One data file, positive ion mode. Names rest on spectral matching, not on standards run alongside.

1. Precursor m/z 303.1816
high (50-100%) | 303.1815 [precursor]
mid (15-50%) | 247.1192 [C12H15N4O2+ (C4H8 lost)] / 178.1340 [C10H16N3+ (C6H7NO2 lost)]
low (0-15%) | 70.0659 [C4H8N+] / 234.1227 / 235.1186 [C11H15N4O2+ (C5H8 lost)] / 122.0713 [C6H8N3+ (C10H15NO2 lost)] / 262.1169 / 149.1080 [C9H13N2+ (C7H10N2O2 lost)] / 230.1648 [C14H20N3+ (C2H3NO2 lost)] / 150.0663 [C7H8N3O+ (C9H15NO lost)] / 150.1152 [C9H14N2+•] / 153.0664 [C7H9N2O2+ (C9H14N2 lost)] / 201.1031 [C12H13N2O+ (C4H10N2O lost)] / 162.1034 [C9H12N3+ (C7H11NO2 lost)] / 52.9139 / 195.2491 / 221.8957
Interpretation: C16H23N4O2+; most likely C16H22N4O2 as [M+H]+. No structure assigned. Class: Carboxylic acids and derivatives. RT = 1.4 min.
Ranked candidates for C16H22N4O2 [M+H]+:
0.07 C=CC(C)(C)c1[nH]cnc1CC1NC(=O)C2CCCN2C1=O (in silico)
0.07 CC(C)=CCc1ncc(CC2N=C(O)C3CCCN3C2=O)[nH]1 (in silico)
0.06 Viridamine, CC(C)=CCc1ncc(C=C2N=C(O)C(C(C)C)N=C2O)[nH]1
0.80 not listed

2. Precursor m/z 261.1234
high (50-100%) | 70.0658 [C4H8N+ pyrrolinium (proline/pyrrolidine immonium)] / 136.0758 [C8H10NO+ tyrosine immonium]
mid (15-50%) | 107.0495 [C7H7O+ hydroxybenzyl] / 261.1234 [precursor] / 155.0816 [C7H11N2O2+ (C7H6O lost)]
low (0-15%) | 233.1286 [C13H17N2O2+ (CO lost)] / 154.0738 [C7H10N2O2+•] / 98.0605 [C5H8NO+ (C9H9NO2 lost)] / 147.0442 [C9H7O2+ (C5H10N2O lost)] / 113.0713 [C5H9N2O+ (C9H8O2 lost)] / 188.1070 [C12H14NO+ (C2H3NO2 lost)] / 119.0494 [C8H7O+ (C6H10N2O2 lost)] / 197.1285 / 153.0660 / 164.0710 / 91.0547
Interpretation: [M+H]+, C14H16N2O3, c1cc(CC2N=C(O)C3CCCN3C2=O)ccc1O, cyclo(tyrosyl-prolyl) [level 2]. Class: Organic acids and derivatives / Carboxylic acids and derivatives. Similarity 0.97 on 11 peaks. RT = 1.1 min

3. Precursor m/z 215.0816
high (50-100%) | 113.0348 [C4H5N2O2+ (C8H6 lost)]
mid (15-50%) | 95.0245 [C4H3N2O+ (C8H8O lost)]
low (0-15%) | 121.0398 [C6H5N2O+ (C6H6O lost)] / 215.0810 [precursor] / 187.1230 / 187.0867 / 173.0711 / 155.0451
Interpretation: C12H11N2O2+; most likely C12H10N2O2 as [M+H]+. No structure assigned. RT = 1.3 min.
Ranked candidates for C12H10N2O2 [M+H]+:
0.16 O=C(C=Cc1ccc(O)cc1)c1cnc[nH]1 (in silico)
0.84 not listed

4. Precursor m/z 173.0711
high (50-100%) | 173.0711 [precursor]
mid (15-50%) | 156.0683 [C10H8N2+•] / 133.0524 [C8H7NO+•]
low (0-15%) | 155.0604 [C10H7N2+ (H2O lost)] / 149.9407 / 161.0472 / 90.9038 / 129.0574 [C9H7N+•] / 113.0349 / 105.0578 [C7H7N+•] / 131.9299 / 167.9518 / 95.0244
Interpretation: C10H9N2O+; most likely C10H8N2O as [M+H]+. No structure assigned. RT = 1.1 min.
Ranked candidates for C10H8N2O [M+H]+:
0.18 4-quinolylaldoxime, ON=Cc1ccnc2ccccc12
0.18 1-oxido-2-phenylpyrazin-1-ium, [O-][n+]1ccncc1-c1ccccc1
0.03 1-oxido-3-phenylpyrazin-1-ium, [O-][n+]1ccnc(-c2ccccc2)c1
0.61 not listed

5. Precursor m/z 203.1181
high (50-100%) | 176.1071 [C11H14NO+ (HCN lost)] / 203.1173 [precursor]
mid (15-50%) | 186.0915 [C12H12NO+ (NH3 lost)] / 121.0651 [C8H9O+ (C4H6N2 lost)] / 83.0610 [C4H7N2+ (C8H8O lost)]
low (0-15%) | 70.0658 [C4H8N+ (C8H7NO lost)] / 107.0496 [C7H7O+ (C5H8N2 lost)] / 148.0759 [C9H10NO+ (C3H5N lost)] / 158.0599 / 97.0765 / 130.0653 / 174.0916 / 82.0658 / 185.1077 / 110.0604 / 132.0452 / 93.0703 / 161.0823
Interpretation: Tentative composition C12H15N2O+. RT = 1.1 min

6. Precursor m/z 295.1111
high (50-100%) | 247.1079 [C13H15N2O3+ (CH4S lost)] / 231.1130 [C13H15N2O2+ (CH4OS lost)]
low (0-15%) | 107.0496 [C7H7O+ (C7H12N2O2S lost)] / 85.0402 [C3H5N2O+] / 175.0870 [C10H11N2O+ (C4H8O2S lost)] / 91.0547 [C7H7+] / 203.1179 [C12H15N2O+ (C2H4O2S lost)] / 219.1133 [C12H15N2O2+ (C2H4OS lost)] / 146.0603 [C9H8NO+ (C5H11NO2S lost)] / 122.0717 / 202.0867 [C12H12NO2+ (C2H7NOS lost)] / 141.0660 [C6H9N2O2+ (C8H10OS lost)] / 84.0450 [C4H6NO+] / 186.0919 [C12H12NO+ (C2H7NO2S lost)] / 113.0352 [C4H5N2O2+ (C10H14OS lost)] / 130.0654 [C9H8N+ (C5H11NO3S lost)] / 136.0759 [C8H10NO+ (C6H9NO2S lost)] / 147.0445 [C9H7O2+ (C5H12N2OS lost)]
Interpretation: C14H19N2O3S+; most likely C14H18N2O3S as [M+H]+. No structure assigned. Class: Carboxylic acids and derivatives. RT = 1.2 min

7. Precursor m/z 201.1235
high (50-100%) | 86.0606 [C4H8NO+ (C5H9NO2 lost)]
mid (15-50%) | 183.1125 [C9H15N2O2+ (H2O lost)]
low (0-15%) | 155.1180 [C8H15N2O+ (CH2O2 lost)] / 155.9749 / 86.0971 [C5H12N+ (C4H5NO3 lost)] / 177.9564 / 184.0978 [C9H14NO3+ (NH3 lost)] / 183.0916 / 156.1017 [C8H14NO2+ (CH3NO lost)] / 71.0496 / 159.0914 / 127.0870 / 114.0550 / 72.0813 / 142.0653 / 173.1294 / 102.9479 / 132.9588
Interpretation: Ion formula C9H17N2O3+; adduct and structure open. Class: Carboxylic acids and derivatives. RT = 1.3 min

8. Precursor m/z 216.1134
high (50-100%) | 199.0868 [C12H11N2O+ (NH3 lost)]
mid (15-50%) | 157.0762 [C10H9N2+ (C2H5NO lost)] / 216.1141 [precursor]
low (0-15%) | 171.0916 [C11H11N2+ (CH3NO lost)] / 147.0444 / 81.0341
Interpretation: Ion formula C12H14N3O+; adduct and structure open. RT = 1.2 min

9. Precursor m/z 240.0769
high (50-100%) | 136.0507 [C6H6N3O+ (C7H4O lost)] / 120.0559 [C6H6N3+ (C7H4O2 lost)]
mid (15-50%) | 240.0771 [precursor] / 164.0455 [C7H6N3O2+ (C6H4 lost)]
low (0-15%) | 171.0553 [C10H7N2O+ (C3H3NO lost)] / 189.0659 / 118.0404 / 223.0500 / 70.0657 / 195.0757
Interpretation: C13H10N3O2+; most likely C13H9N3O2 as [M+H]+. No structure assigned. RT = 1.2 min

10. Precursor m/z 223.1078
high (50-100%) | 195.1130 [C10H15N2O2+ (CO lost)] / 82.0657 [C5H8N+ (C6H7NO3 lost)] / 223.1078 [precursor]
mid (15-50%) | 128.0709 [C6H10NO2+ (C5H5NO lost)] / 167.1180 [C9H15N2O+ (C2O2 lost)]
low (0-15%) | 110.0604 [C6H8NO+ (C5H7NO2 lost)] / 205.0973 [C11H13N2O2+ (H2O lost)] / 151.1231 / 122.0965 / 100.0762 / 54.0346 / 86.0606 / 179.1180
Interpretation: C11H15N2O3+; most likely C11H14N2O3 as [M+H]+. No structure assigned. Class: Carboxylic acids and derivatives. RT = 1.1 min

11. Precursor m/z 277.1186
high (50-100%) | 125.0712 [C6H9N2O+ (C8H8O3 lost)] / 136.0759 [C8H10NO+ (C6H7NO3 lost)] / 107.0496 [C7H7O+ (C7H10N2O3 lost)]
mid (15-50%) | 231.1130 [C13H15N2O2+ (CH2O2 lost)] / 153.0660 [C7H9N2O2+ (C7H8O2 lost)] / 203.1180 [C12H15N2O+ (C2H2O3 lost)] / 259.1079 [C14H15N2O3+ (H2O lost)]
low (0-15%) | 147.0442 [C9H7O2+ (C5H10N2O2 lost)] / 277.1186 [precursor] / 114.0553 [C5H8NO2+ (C9H9NO2 lost)] / 119.0494 [C8H7O+ (C6H10N2O3 lost)] / 176.1072 [C11H14NO+ (C3H3NO3 lost)] / 204.1019 [C12H14NO2+ (C2H3NO2 lost)] / 86.0607 [C4H8NO+ (C10H9NO3 lost)] / 120.0813 / 121.0845 / 186.0916 / 91.0549
Interpretation: C14H17N2O4+; most likely C14H16N2O4 as [M+H]+. No structure assigned. Class: Carboxylic acids and derivatives. RT = 1.0 min

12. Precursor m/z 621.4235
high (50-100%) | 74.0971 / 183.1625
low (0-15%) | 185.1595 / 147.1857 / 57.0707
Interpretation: Unassigned. RT = 1.2 min

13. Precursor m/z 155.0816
high (50-100%) | 113.0713 [C5H9N2O+ (C2H2O lost)] / 155.0816 [precursor]
mid (15-50%) | 114.0553 [C5H8NO2+ (C2H3N lost)]
low (0-15%) | 82.0657 [C5H8N+ (C2H3NO2 lost)] / 70.0658 [C4H8N+ (C3H3NO2 lost)] / 127.0868 [C6H11N2O+ (CO lost)] / 96.0449 [C5H6NO+ (C2H5NO lost)] / 68.0502 / 99.0922 / 110.0604 / 99.0558 / 71.0691 / 137.0710 / 95.0608 / 127.0507
Interpretation: Ion formula C7H11N2O2+; adduct and structure open. RT = 1.1 min

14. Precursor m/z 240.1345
high (50-100%) | 127.0868 [C6H11N2O+ (C5H7NO2 lost)] / 240.1343 [precursor]
mid (15-50%) | 196.1207 [C10H16N2O2+•] / 82.0657 [C5H8N+ (C6H10N2O3 lost)] / 197.1286 [C10H17N2O2+ (HNCO lost)] / 109.0764 [C6H9N2+ (C5H9NO3 lost)] / 128.0708 [C6H10NO2+ (C5H8N2O lost)]
low (0-15%) | 153.0660 [C7H9N2O2+ (C4H9NO lost)] / 195.1129 [C10H15N2O2+ (CH3NO lost)] / 110.0604 [C6H8NO+ (C5H10N2O2 lost)] / 196.1441 [C10H18N3O+ (CO2 lost)] / 198.0873 [C8H12N3O3+ (C3H6 lost)] / 167.1179 [C9H15N2O+ (C2H3NO2 lost)] / 151.1231 / 223.1079 / 212.1397 / 99.0557 / 86.0606
Interpretation: Tentative composition C11H18N3O3+. RT = 1.4 min

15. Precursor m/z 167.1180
high (50-100%) | 139.1230 [C8H15N2+ (CO lost)]
mid (15-50%) | 167.1180 [precursor] / 149.1075 [C9H13N2+ (H2O lost)]
low (0-15%) | 112.1124 [C7H14N+ (C2HNO lost)] / 110.0968 [C7H12N+ (C2H3NO lost)] / 114.0553 / 70.0658 [C4H8N+ (C5H7NO lost)] / 122.0967 [C8H12N+ (CH3NO lost)] / 68.0502 [C4H6N+ (C5H9NO lost)] / 139.0879 / 55.0550 / 125.0711 / 121.0761 / 96.0449
Interpretation: Ion formula C9H15N2O+; adduct and structure open. Possibly formed in the source. RT = 1.1 min

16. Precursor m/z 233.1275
high (50-100%) | 70.0658 [C4H8N+ (C9H9NO2 lost)]
mid (15-50%) | 188.1071 [C12H14NO+ (CH3NO lost)] / 136.0758 [C8H10NO+ (C5H7NO lost)] / 233.1284 [precursor]
low (0-15%) | 121.0651 [C8H9O+ (C5H8N2O lost)] / 164.0707 [C9H10NO2+ (C4H7N lost)] / 169.0972 [C8H13N2O2+ (C5H4 lost)] / 122.0603 [C7H8NO+ (C6H9NO lost)] / 147.0441 [C9H7O2+ (C4H10N2 lost)] / 119.0495 [C8H7O+ (C5H10N2O lost)] / 141.0660 [C6H9N2O2+ (C7H8 lost)] / 186.0916 / 205.1337 / 91.0549 / 84.0449 / 146.0601 / 120.0811
Interpretation: Ion formula C13H17N2O2+; adduct and structure open. RT = 1.1 min

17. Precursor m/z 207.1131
high (50-100%) | 179.1178 [C10H15N2O+ (CO lost)]
mid (15-50%) | 207.1128 [precursor] / 82.0657 [C5H8N+ (C6H7NO2 lost)]
low (0-15%) | 151.1231 [C9H15N2+ (C2O2 lost)]
Interpretation: Ion formula C11H15N2O2+; adduct and structure open. RT = 1.4 min.
Ranked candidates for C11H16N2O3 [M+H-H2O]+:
0.13 O=C(O)C1CCCN1C(=O)C1=NCCCC1 (in silico)
0.87 not listed

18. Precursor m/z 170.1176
high (50-100%) | 170.1177 [precursor]
mid (15-50%) | 100.0761 [C5H10NO+ (C4H6O lost)]
low (0-15%) | 126.0915 [C7H12NO+ (C2H4O lost)] / 152.1069 [C9H14NO+ (H2O lost)] / 93.0577 [C6H7N+•] / 70.0658 [C4H8N+ (C5H8O2 lost)] / 92.0498 [C6H6N+ (C3H10O2 lost)] / 146.9612 / 71.0691 / 124.1124 [C8H14N+ (CH2O2 lost)] / 114.0918 [C6H12NO+ (C3H4O lost)] / 128.9511 / 125.1158 / 82.0656 [C5H8N+ (C4H8O2 lost)] / 71.0499 [C4H7O+ (C5H9NO lost)] / 114.1109 / 83.0497 [C5H7O+ (C4H9NO lost)] / 53.0394 [C4H5+ (C5H11NO2 lost)]
Interpretation: C9H16NO2+; most likely C9H15NO2 as [M+H]+. No structure assigned. RT = 1.3 min

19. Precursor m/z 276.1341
high (50-100%) | 120.0810 [C8H10N+ (C6H8N2O3 lost)]
mid (15-50%) | 231.1128 [C13H15N2O2+ (CH3NO lost)] / 259.1075 [C14H15N2O3+ (NH3 lost)] / 84.0447 [C4H6NO+ (C10H12N2O2 lost)]
low (0-15%) | 186.0907 / 104.9043 / 222.0734
Interpretation: Ion formula C14H18N3O3+; adduct and structure open. Class: Carboxylic acids and derivatives. RT = 1.2 min.
Ranked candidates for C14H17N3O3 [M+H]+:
0.30 Cyclo(S-Phe-S-Gln), NC(=O)CCC1NC(=O)C(Cc2ccccc2)NC1=O
0.70 not listed

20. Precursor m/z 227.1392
high (50-100%) | 86.0970 [C5H12N+ (C6H7NO3 lost)] / 227.1391 [precursor]
mid (15-50%) | 86.0607 [C4H8NO+ (C7H11NO2 lost)] / 114.0553 [C5H8NO2+ (C6H11NO lost)]
low (0-15%) | 199.1443 [C10H19N2O2+ (CO lost)] / 114.0917 [C6H12NO+ (C5H7NO2 lost)] / 136.1123 [C9H14N+ (C2H5NO3 lost)] / 68.0502 [C4H6N+ (C7H13NO3 lost)] / 179.0818 / 153.1387 [C9H17N2+ (C2H2O3 lost)] / 181.1337 [C10H17N2O+ (CH2O2 lost)] / 199.0902 / 72.0450 / 143.0817 [C6H11N2O2+ (C5H8O lost)] / 151.0866 / 154.1228 / 125.0712 / 70.0658
Interpretation: C11H18N2O3, seen as [M+H]+. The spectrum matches cyclo(L-Leu-L-4-Hyp), CC(C)CC1NC(=O)C2CC(O)CN2C1=O (MSI level 2). A positional isomer or stereoisomer could give the same spectrum. (Organic acids and derivatives / Carboxylic acids and derivatives). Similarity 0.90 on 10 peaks. RT = 1.2 min

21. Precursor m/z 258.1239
high (50-100%) | 258.1238 [precursor] / 120.0810 [C8H10N+ (C6H6N2O2 lost)] / 230.1290 [C13H16N3O+ (CO lost)]
mid (15-50%) | 241.0974 [C14H13N2O2+ (NH3 lost)] / 187.0869 [C11H11N2O+ (C3H5NO lost)] / 160.0756 [C10H10NO+ (C4H6N2O lost)] / 213.1022 [C13H13N2O+ (CH3NO lost)] / 186.0913 [C12H12NO+ (C2H4N2O lost)]
low (0-15%) | 84.0450 [C4H6NO+ (C10H10N2O lost)] / 111.0556 [C5H7N2O+ (C9H9NO lost)] / 147.0918 [C9H11N2+ (C5H5NO2 lost)] / 175.0870 [C10H11N2O+ (C4H5NO lost)] / 156.1018 / 91.0546 [C7H7+ (C7H9N3O2 lost)] / 220.7636 / 167.0686 / 130.0649 [C9H8N+ (C5H8N2O2 lost)] / 158.0600 [C10H8NO+ (C4H8N2O lost)]
Interpretation: Ion formula C14H16N3O2+; adduct and structure open. Class: Carboxylic acids and derivatives. RT = 1.3 min

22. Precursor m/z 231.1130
high (50-100%) | 125.0712 [C6H9N2O+ (C7H6O lost)]
mid (15-50%) | 107.0496 [C7H7O+ (C6H8N2O lost)] / 203.1180 [C12H15N2O+ (CO lost)]
low (0-15%) | 176.1071 [C11H14NO+ (C2HNO lost)] / 186.0915 [C12H12NO+ (CH3NO lost)] / 231.1122 [precursor] / 119.0494 / 213.1025 / 70.0658 / 120.0811 / 114.0554
Interpretation: Ion formula C13H15N2O2+; adduct and structure open. RT = 1.0 min

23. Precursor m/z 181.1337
high (50-100%) | 153.1387 [C9H17N2+ (CO lost)] / 113.0713 [C5H9N2O+ (C5H8 lost)] / 181.1337 [precursor]
mid (15-50%) | 69.0706 [C5H9+ (C5H8N2O lost)] / 124.1123 [C8H14N+ (C2H3NO lost)] / 114.0553
low (0-15%) | 163.1231 [C10H15N2+ (H2O lost)] / 125.0712 [C6H9N2O+ (C4H8 lost)] / 121.0651 [C8H9O+ (C2H8N2 lost)] / 70.0658 [C4H8N+ (C6H9NO lost)] / 126.1280 [C8H16N+ (C2HNO lost)] / 68.0502 [C4H6N+ (C6H11NO lost)] / 96.0813 [C6H10N+ (C4H7NO lost)] / 136.1122 [C9H14N+ (CH3NO lost)] / 96.0450 / 85.0767 / 84.0814 / 153.1025
Interpretation: Ion formula C10H17N2O+; adduct and structure open. Class: Carboxylic acids and derivatives. RT = 1.0 min

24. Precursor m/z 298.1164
high (50-100%) | 298.1173 [precursor]
low (0-15%) | 140.0458 [C5H6N3O2+ (C9H11NaO lost)] / 215.0827 [C12H11N2O2+ (C2H6NNaO lost)] / 168.0404 [C6H6N3O3+ (C8H11Na lost)] / 125.0347 [C5H5N2O2+ (C9H12NNaO lost)] / 73.0403 [C2H5N2O+] / 284.0335 / 84.0813 [C5H10N+] / 253.0945 [C13H14N2NaO2+ (CH3NO lost)] / 275.1193 / 231.8589 / 238.0819 / 201.1039 / 289.1839 / 136.9256 / 127.0545 [C10H7+ (C4H10N3NaO3 lost)]
Interpretation: Ion formula C14H17N3NaO3+; adduct and structure open. Class: Carboxylic acids and derivatives. Another ion of the same compound would help confirm this. RT = 1.0 min

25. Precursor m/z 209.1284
high (50-100%) | 209.1285 [precursor] / 153.1387 [C9H17N2+ (C2O2 lost)]
mid (15-50%) | 124.1123 [C8H14N+ (C3H3NO2 lost)] / 181.1336 [C10H17N2O+ (CO lost)]
low (0-15%) | 152.0582 [C7H8N2O2+•] / 114.0553 [C5H8NO2+ (C6H9N lost)] / 125.0711 [C6H9N2O+ (C5H8O lost)] / 126.1280 [C8H16N+ (C3HNO2 lost)] / 111.0920 [C6H11N2+ (C5H6O2 lost)] / 163.1230 [C10H15N2+ (CH2O2 lost)] / 68.0502 [C4H6N+ (C7H11NO2 lost)] / 70.0658 [C4H8N+ (C7H9NO2 lost)] / 113.0713 [C5H9N2O+ (C6H8O lost)] / 69.0706 / 84.0814 / 96.0449 / 97.0653 / 153.0665
Interpretation: Ion formula C11H17N2O2+; adduct and structure open. RT = 1.1 min

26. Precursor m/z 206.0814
high (50-100%) | 133.0650 [C9H9O+ (C2H3NO2 lost)] / 161.0599 [C10H9O2+ (CH3NO lost)]
mid (15-50%) | 206.0810 [precursor] / 189.0547 [C11H9O3+ (NH3 lost)]
low (0-15%) | 188.0706 [C11H10NO2+ (H2O lost)] / 160.0758 [C10H10NO+ (CH2O2 lost)] / 145.0649 [C10H9O+ (CH3NO2 lost)] / 107.0496 [C7H7O+ (C4H5NO2 lost)] / 105.0703 [C8H9+ (C3H3NO3 lost)] / 170.0601 [C11H8NO+ (2 H2O lost)] / 163.0755 / 122.0603 / 117.0703 / 132.0810 / 121.0652 / 55.0187 / 115.0550
Interpretation: Ion formula C11H12NO3+; adduct and structure open. RT = 1.3 min

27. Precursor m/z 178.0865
high (50-100%) | 133.0650 [C9H9O+ (CH3NO lost)] / 161.0599 [C10H9O2+ (NH3 lost)]
mid (15-50%) | 178.0862 [precursor] / 161.0790
low (0-15%) | 105.0702 [C8H9+ (C2H3NO2 lost)] / 88.0222 / 160.0759 [C10H10NO+ (H2O lost)] / 107.0495 [C7H7O+ (C3H5NO lost)] / 98.0966 / 136.0758 / 135.0808 / 108.0558 / 81.0704 / 171.0556 / 81.0342 / 91.0546 / 84.0448 / 119.0492
Interpretation: Ion formula C10H12NO2+; adduct and structure open. RT = 1.4 min

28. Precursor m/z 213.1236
high (50-100%) | 72.0814 [C4H10N+ (C6H7NO3 lost)]
mid (15-50%) | 213.1234 [precursor]
low (0-15%) | 114.0552 [C5H8NO2+ (C5H9NO lost)] / 140.1070 [C8H14NO+ (C2H3NO2 lost)] / 86.0606 [C4H8NO+ (C6H9NO2 lost)] / 100.0761 [C5H10NO+ (C5H7NO2 lost)] / 167.1180 [C9H15N2O+ (CH2O2 lost)] / 55.0550 [C4H7+ (C6H10N2O3 lost)] / 83.0497 / 84.0813 / 195.1129 / 70.0658 / 125.0712 / 98.0604
Interpretation: C10H17N2O3+; most likely C10H16N2O3 as [M+H]+. No structure assigned. Class: Carboxylic acids and derivatives. RT = 1.1 min.
Ranked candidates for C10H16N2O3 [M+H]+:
0.18 CC(C)C1NC(=O)C2C(O)CCN2C1=O
0.11 staphyloamide B, CC(C)C1NC(=O)C2(O)CCCN2C1=O
0.10 CC(C)C1NC(=O)C2CC(O)CN2C1=O
0.61 not listed

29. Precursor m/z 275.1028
high (50-100%) | 134.0602 [C8H8NO+ (C6H7NO3 lost)]
mid (15-50%) | 275.1032 [precursor]
low (0-15%) | 162.0552 [C9H8NO2+ (C5H7NO2 lost)] / 153.0660 [C7H9N2O2+ (C7H6O2 lost)] / 136.0759 [C8H10NO+ (C6H5NO3 lost)] / 86.0606 [C4H8NO+ (C10H7NO3 lost)] / 84.0814 [C5H10N+ (C9H5NO4 lost)] / 107.0495 / 118.0656 / 112.0762 / 247.1082 / 130.0504 / 69.0342 / 113.0714 / 257.0926 / 106.0656 / 114.0554 / 169.0972
Interpretation: C14H15N2O4+; most likely C14H14N2O4 as [M+H]+. No structure assigned. Class: Carboxylic acids and derivatives. RT = 1.4 min.
Ranked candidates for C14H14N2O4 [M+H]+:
0.16 O=C1NC(=Cc2ccc(O)cc2)C(=O)N2CC(O)CC12 (in silico)
0.03 O=C1NC(=Cc2ccc(O)cc2)C(=O)N2CCC(O)C12 (in silico)
0.81 not listed

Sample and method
Sample origin: Bacillus subtilis
Study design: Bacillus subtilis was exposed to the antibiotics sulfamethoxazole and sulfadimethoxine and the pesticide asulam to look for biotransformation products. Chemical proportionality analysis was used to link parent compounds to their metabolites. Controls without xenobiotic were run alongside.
Treatment: sulfadimethoxine
Study: ChemProp2-Xenobiotic Metabolism
Tags: xenobiotic, sulfamethoxazole, sulfadimethoxine, asulam
